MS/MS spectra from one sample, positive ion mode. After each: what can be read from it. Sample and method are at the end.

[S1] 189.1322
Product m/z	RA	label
57.044	8	C2H5N2+
60.079	2
70.064	100	C4H8N+
71.048	3	C4H7O+
72.080	4	C4H10N+
74.070	10
84.080	27
98.059	1
106.903	2
112.085	1	C5H10N3+ (C2H7NO2 lost)
115.085	1	C5H11N2O+ (C2H6N2O lost)
116.069	11	C5H10NO2+ (C2H7N3 lost)
144.112	7	C6H14N3O+ (CH3NO lost)
ID: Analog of Symmetric dimethylarginine (CN=C(NC)NCCCC(N)C(=O)O); mass difference -14.0157, -CH2. 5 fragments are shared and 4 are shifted. That gives C7H16N4O2 ([M+H]+). The link is tentative. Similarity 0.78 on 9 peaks. RT = 7.9 min

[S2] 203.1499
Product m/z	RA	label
46.064	9	C2H8N+
70.064	100	C4H8N+
71.059	35	C3H7N2+
72.080	4	C4H10N+
88.086	15	C3H10N3+
115.086	2
116.070	20	C5H10NO2+ (C3H9N3 lost)
126.101	1
158.128	16	C7H16N3O+ (CH3NO lost)
172.108	1
203.151	1	precursor
ID: Ion C8H19N4O2+, likely [M+H]+ of C8H18N4O2; structure open. Estimated probability 0.99. RT = 7.8 min

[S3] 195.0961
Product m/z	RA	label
43.017	14	C2H3O+
45.032	34	C2H5O+
55.018	17	C3H3O+
57.032	52	C3H5O+
58.028	48	C2H4NO+
61.027	59	C2H5O2+
69.033	38	C4H5O+
71.013	12	C3H3O2+
73.028	40	C3H5O2+
73.039	12	C2H5N2O+
74.046	15
75.055	58	C2H7N2O+
81.035	28	C5H5O+
84.046	14
85.028	76	C4H5O2+
87.046	9
95.060	16	C5H7N2+
96.046	29	C5H6NO+ (CH9NO4 lost)
97.026	27	C5H5O2+ (CH10N2O3 lost)
103.037	20	C4H7O3+ (C2H8N2O2 lost)
106.065	8
113.068	8	C5H9N2O+ (CH6O4 lost)
114.053	21	C5H8NO2+ (CH7NO3 lost)
115.036	18
124.037	13	C6H6NO2+ (H9NO3 lost)
129.069	17
133.051	50
134.076	8
135.056	14
136.057	23
138.090	8
139.052	8
159.078	19
163.042	22
177.092	51
195.097	100	precursor
ID: Ion C6H15N2O5+, likely [M+H]+ of C6H14N2O5; structure open. Estimated probability 0.94. RT = 7.8 min

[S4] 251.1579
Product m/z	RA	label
69.033	1
70.064	23	C4H8N+
72.080	100	C4H10N+
83.048	1
84.080	9	C5H10N+
85.028	6	C4H5O2+
89.107	2
103.037	2
111.043	1
112.076	1
114.090	35	C6H12NO+
124.075	1
127.040	1
144.102	3
150.091	1
152.106	2
168.101	2
180.099	1
196.964	4
198.112	40	C10H16NO3+ (2 H2O + NH3 lost)
215.138	2
216.123	13	C10H18NO4+ (H2O + NH3 lost)
223.975	10
234.134	9	C10H20NO5+ (NH3 lost)
ID: Ion C10H23N2O5+, likely [M+H]+ of C10H22N2O5; structure open. Likely class: Organooxygen compounds. Estimated probability 0.95. RT = 7.7 min.
Possible structures for C10H22N2O5 [M+H]+ (probability): NCCCCNCC(=O)C(O)C(O)C(O)CO (in silico), p=0.05; NCCCCNC1C(O)OC(CO)C(O)C1O (in silico), p=0.04; NCCCCNCC1(O)OC(CO)C(O)C1O (in silico), p=0.04; NCCCCNC(C=O)C(O)C(O)C(O)CO (in silico), p=0.03; not listed, p=0.84

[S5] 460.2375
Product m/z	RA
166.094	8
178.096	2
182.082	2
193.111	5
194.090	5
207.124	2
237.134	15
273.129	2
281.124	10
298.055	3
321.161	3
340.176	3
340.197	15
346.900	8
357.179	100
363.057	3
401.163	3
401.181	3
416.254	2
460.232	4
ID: No confident match or formula. RT = 7.7 min

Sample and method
Preparation in this study: UPLC-QTOF-MS of vinegar, positive mode.
Study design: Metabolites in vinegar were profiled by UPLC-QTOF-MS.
Run type: pooled QC
Method: positive mode UPLC-QTOF
Project: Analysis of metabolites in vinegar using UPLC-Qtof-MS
